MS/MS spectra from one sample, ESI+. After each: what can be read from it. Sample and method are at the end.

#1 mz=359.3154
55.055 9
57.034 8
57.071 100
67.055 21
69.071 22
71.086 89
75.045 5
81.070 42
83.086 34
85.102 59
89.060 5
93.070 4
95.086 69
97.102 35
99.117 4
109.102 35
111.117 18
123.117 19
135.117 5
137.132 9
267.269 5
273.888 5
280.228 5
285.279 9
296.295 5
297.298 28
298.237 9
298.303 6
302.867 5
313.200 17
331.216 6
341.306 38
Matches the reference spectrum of MG 18:0: C21H42O4, ion [M+H]+. Branching and the place of the chain on the backbone are not determined. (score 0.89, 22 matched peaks). Retention time: 35.1 min.
Annotated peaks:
- 341.306 C21H41O3+ (loss of H2O)
- 137.132 C10H17+
- 135.117 C10H15+
- 123.117 C9H15+
- 111.117 C8H15+
- 109.102 C8H13+
- 99.117 C7H15+
- 97.102 C7H13+
- 95.086 C7H11+
- 93.070 C7H9+
- 85.102 C6H13+
- 83.086 C6H11+
- 81.070 C6H9+
- 75.045 C3H7O2+
- 71.086 C5H11+
- 69.071 C5H9+
- 67.055 C5H7+
- 57.071 C4H9+
- 57.034 C3H5O+
- 55.055 C4H7+

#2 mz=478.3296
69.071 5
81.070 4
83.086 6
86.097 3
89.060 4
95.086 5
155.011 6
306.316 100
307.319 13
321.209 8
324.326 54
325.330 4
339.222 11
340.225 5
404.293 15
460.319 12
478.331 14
[M+H]+ of LPE O-19:2, C24H48NO6P. Retention time: 35.5 min.
Annotated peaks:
- 478.331 precursor
- 460.319 C24H47NO5P+ (loss of H2O)
- 404.293 C21H43NO4P+ (loss of C3H6O2)
- 324.326 C21H42NO+
- 306.316 C21H40N+
- 155.011 C3H8O5P+
- 95.086 C7H11+
- 83.086 C6H11+
- 69.071 C5H9+

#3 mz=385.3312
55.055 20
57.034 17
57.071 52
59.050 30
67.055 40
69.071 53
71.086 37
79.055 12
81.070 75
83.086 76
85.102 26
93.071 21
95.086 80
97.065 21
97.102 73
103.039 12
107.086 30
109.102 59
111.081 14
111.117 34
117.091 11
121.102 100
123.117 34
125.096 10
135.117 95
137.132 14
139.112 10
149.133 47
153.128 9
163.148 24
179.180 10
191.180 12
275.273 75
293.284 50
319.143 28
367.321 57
Likely formula C23H44O4 ([M+H]+, ion C23H45O4+). Retention time: 35.7 min.
Annotated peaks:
- 367.321 C23H43O3+ (loss of H2O)
- 293.284 C20H37O+ (loss of C3H8O3)
- 275.273 C20H35+
- 191.180 C14H23+
- 179.180 C13H23+
- 163.148 C12H19+
- 153.128 C10H17O+
- 149.133 C11H17+
- 139.112 C9H15O+
- 137.132 C10H17+
- 135.117 C10H15+
- 125.096 C8H13O+
- 123.117 C9H15+
- 121.102 C9H13+
- 117.091 C6H13O2+
- 111.117 C8H15+
- 111.081 C7H11O+
- 109.102 C8H13+
- 107.086 C8H11+
- 103.039 C4H7O3+
- 97.102 C7H13+
- 97.065 C6H9O+
- 95.086 C7H11+
- 93.071 C7H9+
- 85.102 C6H13+
- 83.086 C6H11+
- 81.070 C6H9+
- 79.055 C6H7+
- 71.086 C5H11+
- 69.071 C5H9+
- 67.055 C5H7+
- 59.050 C3H7O+
- 57.071 C4H9+
- 57.034 C3H5O+
- 55.055 C4H7+

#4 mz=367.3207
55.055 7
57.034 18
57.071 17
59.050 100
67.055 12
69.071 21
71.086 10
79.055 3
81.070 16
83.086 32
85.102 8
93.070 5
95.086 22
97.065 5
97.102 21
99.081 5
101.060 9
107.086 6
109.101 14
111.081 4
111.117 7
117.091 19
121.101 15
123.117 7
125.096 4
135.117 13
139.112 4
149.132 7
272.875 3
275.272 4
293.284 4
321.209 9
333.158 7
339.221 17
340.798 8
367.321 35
The ion is C23H43O3+. Class: Glycerolipids. Possibly an in-source product of scan 3. Retention time: 35.7 min.
Annotated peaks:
- 367.321 precursor
- 149.132 C11H17+
- 135.117 C10H15+
- 123.117 C9H15+
- 121.101 C9H13+
- 117.091 C6H13O2+
- 111.117 C8H15+
- 109.101 C8H13+
- 107.086 C8H11+
- 101.060 C5H9O2+
- 99.081 C6H11O+
- 97.102 C7H13+
- 97.065 C6H9O+
- 95.086 C7H11+
- 93.070 C7H9+
- 85.102 C6H13+
- 83.086 C6H11+
- 81.070 C6H9+
- 71.086 C5H11+
- 69.071 C5H9+
- 67.055 C5H7+
- 59.050 C3H7O+
- 57.071 C4H9+
- 57.034 C3H5O+
- 55.055 C4H7+

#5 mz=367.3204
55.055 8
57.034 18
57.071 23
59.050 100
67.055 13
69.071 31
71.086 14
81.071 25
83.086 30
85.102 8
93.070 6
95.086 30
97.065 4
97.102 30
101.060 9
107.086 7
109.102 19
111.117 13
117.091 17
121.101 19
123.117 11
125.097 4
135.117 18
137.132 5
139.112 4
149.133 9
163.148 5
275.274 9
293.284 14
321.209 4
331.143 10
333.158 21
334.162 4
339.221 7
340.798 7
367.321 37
The ion is C23H43O3+. Class: Glycerolipids. Retention time: 36.2 min.
Annotated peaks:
- 367.321 precursor
- 293.284 C20H37O+ (loss of C3H6O2)
- 275.274 C20H35+ (loss of C3H8O3)
- 163.148 C12H19+
- 149.133 C11H17+
- 139.112 C9H15O+
- 137.132 C10H17+
- 135.117 C10H15+
- 123.117 C9H15+
- 121.101 C9H13+
- 117.091 C6H13O2+
- 111.117 C8H15+
- 109.102 C8H13+
- 107.086 C8H11+
- 101.060 C5H9O2+
- 97.102 C7H13+
- 97.065 C6H9O+
- 95.086 C7H11+
- 93.070 C7H9+
- 85.102 C6H13+
- 83.086 C6H11+
- 81.071 C6H9+
- 71.086 C5H11+
- 69.071 C5H9+
- 67.055 C5H7+
- 59.050 C3H7O+
- 57.071 C4H9+
- 57.034 C3H5O+
- 55.055 C4H7+

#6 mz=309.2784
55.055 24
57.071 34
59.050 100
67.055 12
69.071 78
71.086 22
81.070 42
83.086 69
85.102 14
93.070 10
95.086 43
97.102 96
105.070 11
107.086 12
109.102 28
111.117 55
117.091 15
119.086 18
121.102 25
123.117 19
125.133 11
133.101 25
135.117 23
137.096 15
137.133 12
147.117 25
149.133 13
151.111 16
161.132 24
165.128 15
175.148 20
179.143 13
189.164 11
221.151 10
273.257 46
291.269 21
The ion is C20H37O2+. Class: Fatty Acyls. Retention time: 36.8 min.
Annotated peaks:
- 291.269 C20H35O+ (loss of H2O)
- 179.143 C12H19O+
- 165.128 C11H17O+
- 161.132 C12H17+
- 151.111 C10H15O+
- 149.133 C11H17+
- 147.117 C11H15+
- 137.133 C10H17+
- 137.096 C9H13O+
- 135.117 C10H15+
- 133.101 C10H13+
- 125.133 C9H17+
- 123.117 C9H15+
- 121.102 C9H13+
- 119.086 C9H11+
- 117.091 C6H13O2+
- 111.117 C8H15+
- 109.102 C8H13+
- 107.086 C8H11+
- 105.070 C8H9+
- 97.102 C7H13+
- 95.086 C7H11+
- 93.070 C7H9+
- 85.102 C6H13+
- 83.086 C6H11+
- 81.070 C6H9+
- 71.086 C5H11+
- 69.071 C5H9+
- 67.055 C5H7+
- 59.050 C3H7O+
- 57.071 C4H9+
- 55.055 C4H7+

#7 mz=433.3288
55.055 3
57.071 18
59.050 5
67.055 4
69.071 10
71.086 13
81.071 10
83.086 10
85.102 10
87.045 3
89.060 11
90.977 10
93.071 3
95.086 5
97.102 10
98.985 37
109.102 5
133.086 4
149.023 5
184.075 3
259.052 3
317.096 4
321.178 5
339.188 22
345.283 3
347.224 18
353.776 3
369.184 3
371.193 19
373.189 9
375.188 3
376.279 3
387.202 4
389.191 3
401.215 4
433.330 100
The ion is C25H46NaO4+. This ion alone may not settle the call. Retention time: 36.9 min.
Annotated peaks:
- 433.330 precursor
- 109.102 C8H13+
- 97.102 C7H13+
- 95.086 C7H11+
- 93.071 C7H9+
- 87.045 C4H7O2+
- 85.102 C6H13+
- 83.086 C6H11+
- 81.071 C6H9+
- 71.086 C5H11+
- 69.071 C5H9+
- 67.055 C5H7+
- 59.050 C3H7O+
- 57.071 C4H9+
- 55.055 C4H7+

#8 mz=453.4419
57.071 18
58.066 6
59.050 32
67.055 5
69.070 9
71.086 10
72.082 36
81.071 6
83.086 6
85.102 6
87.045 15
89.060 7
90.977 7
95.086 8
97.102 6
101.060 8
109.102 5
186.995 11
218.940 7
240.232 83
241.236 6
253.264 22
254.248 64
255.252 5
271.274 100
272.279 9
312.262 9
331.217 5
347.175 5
Likely formula C28H56N2O2 ([M+H]+, ion C28H57N2O2+). Retention time: 39.7 min.
Annotated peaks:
- 271.274 C16H35N2O+
- 254.248 C16H32NO+
- 253.264 C16H33N2+
- 240.232 C15H30NO+
- 109.102 C8H13+
- 101.060 C5H9O2+
- 97.102 C7H13+
- 95.086 C7H11+
- 87.045 C4H7O2+
- 85.102 C6H13+
- 83.086 C6H11+
- 81.071 C6H9+
- 72.082 C4H10N+
- 71.086 C5H11+
- 69.070 C5H9+
- 67.055 C5H7+
- 59.050 C3H7O+
- 58.066 C3H8N+
- 57.071 C4H9+
Possible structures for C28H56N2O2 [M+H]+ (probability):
- CCCCCCCCCCCC(=O)NCCCN(C)C(=O)CCCCCCCCCCC (in silico), p=5%
- N-[4-(dodecanoylamino)butyl]dodecanamide, CCCCCCCCCCCC(=O)NCCCCNC(=O)CCCCCCCCCCC, p=5%
- other, p=90%

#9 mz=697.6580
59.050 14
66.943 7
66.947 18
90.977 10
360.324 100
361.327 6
The ion is C44H86N2NaO2+. This ion alone may not settle the call. Retention time: 39.7 min.
Annotated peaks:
- 360.324 C22H43NNaO+
- 59.050 C3H7O+

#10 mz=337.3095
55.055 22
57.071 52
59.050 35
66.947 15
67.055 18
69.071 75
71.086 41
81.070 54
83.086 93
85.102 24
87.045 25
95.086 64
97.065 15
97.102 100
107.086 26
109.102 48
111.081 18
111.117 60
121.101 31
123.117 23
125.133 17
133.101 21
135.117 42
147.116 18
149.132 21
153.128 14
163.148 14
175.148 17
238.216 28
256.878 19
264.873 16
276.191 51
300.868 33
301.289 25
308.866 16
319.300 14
Likely formula C22H40O2 ([M+H]+, ion C22H41O2+). Retention time: 41.3 min.
Annotated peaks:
- 319.300 C22H39O+ (loss of H2O)
- 175.148 C13H19+
- 163.148 C12H19+
- 153.128 C10H17O+
- 149.132 C11H17+
- 147.116 C11H15+
- 135.117 C10H15+
- 133.101 C10H13+
- 125.133 C9H17+
- 123.117 C9H15+
- 121.101 C9H13+
- 111.117 C8H15+
- 111.081 C7H11O+
- 109.102 C8H13+
- 107.086 C8H11+
- 97.102 C7H13+
- 97.065 C6H9O+
- 95.086 C7H11+
- 87.045 C4H7O2+
- 85.102 C6H13+
- 83.086 C6H11+
- 81.070 C6H9+
- 71.086 C5H11+
- 69.071 C5H9+
- 67.055 C5H7+
- 59.050 C3H7O+
- 57.071 C4H9+
- 55.055 C4H7+

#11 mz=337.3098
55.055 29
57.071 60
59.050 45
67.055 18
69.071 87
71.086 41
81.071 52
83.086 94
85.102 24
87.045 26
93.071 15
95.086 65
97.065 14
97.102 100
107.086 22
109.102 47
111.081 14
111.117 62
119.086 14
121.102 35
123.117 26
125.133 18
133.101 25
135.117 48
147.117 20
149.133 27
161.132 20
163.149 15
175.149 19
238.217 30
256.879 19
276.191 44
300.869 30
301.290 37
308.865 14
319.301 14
Likely formula C22H40O2 ([M+H]+, ion C22H41O2+). Retention time: 41.7 min.
Annotated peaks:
- 319.301 C22H39O+ (loss of H2O)
- 301.290 C22H37+ (loss of 2 H2O)
- 175.149 C13H19+
- 163.149 C12H19+
- 161.132 C12H17+
- 149.133 C11H17+
- 147.117 C11H15+
- 135.117 C10H15+
- 133.101 C10H13+
- 125.133 C9H17+
- 123.117 C9H15+
- 121.102 C9H13+
- 119.086 C9H11+
- 111.117 C8H15+
- 111.081 C7H11O+
- 109.102 C8H13+
- 107.086 C8H11+
- 97.102 C7H13+
- 97.065 C6H9O+
- 95.086 C7H11+
- 93.071 C7H9+
- 87.045 C4H7O2+
- 85.102 C6H13+
- 83.086 C6H11+
- 81.071 C6H9+
- 71.086 C5H11+
- 69.071 C5H9+
- 67.055 C5H7+
- 59.050 C3H7O+
- 57.071 C4H9+
- 55.055 C4H7+

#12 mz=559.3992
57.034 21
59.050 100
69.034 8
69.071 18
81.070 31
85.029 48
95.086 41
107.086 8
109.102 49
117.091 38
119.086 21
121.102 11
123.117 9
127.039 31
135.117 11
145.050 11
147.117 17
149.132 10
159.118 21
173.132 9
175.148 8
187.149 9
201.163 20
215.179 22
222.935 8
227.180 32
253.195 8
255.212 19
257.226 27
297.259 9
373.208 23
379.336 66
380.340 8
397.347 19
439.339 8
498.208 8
The ion is C34H55O6+. Class: Steroids and steroid derivatives. Retention time: 42.0 min.
Annotated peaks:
- 439.339 C33H43+
- 397.347 C28H45O+
- 379.336 C28H43+
- 297.259 C22H33+
- 257.226 C19H29+
- 255.212 C19H27+
- 253.195 C19H25+
- 227.180 C17H23+
- 187.149 C14H19+
- 175.148 C13H19+
- 173.132 C13H17+
- 159.118 C12H15+
- 149.132 C11H17+
- 147.117 C11H15+
- 145.050 C6H9O4+
- 135.117 C10H15+
- 127.039 C6H7O3+
- 123.117 C9H15+
- 121.102 C9H13+
- 119.086 C9H11+
- 117.091 C6H13O2+
- 109.102 C8H13+
- 107.086 C8H11+
- 95.086 C7H11+
- 85.029 C4H5O2+
- 81.070 C6H9+
- 69.071 C5H9+
- 69.034 C4H5O+
- 59.050 C3H7O+
- 57.034 C3H5O+

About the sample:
Sample origin: Bathymodiolus puteoserpentis
MS platform: Q Exactive
Preparation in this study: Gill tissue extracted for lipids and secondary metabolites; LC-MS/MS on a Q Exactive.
Material: gill tissue
Project: Bathymodiolus comp
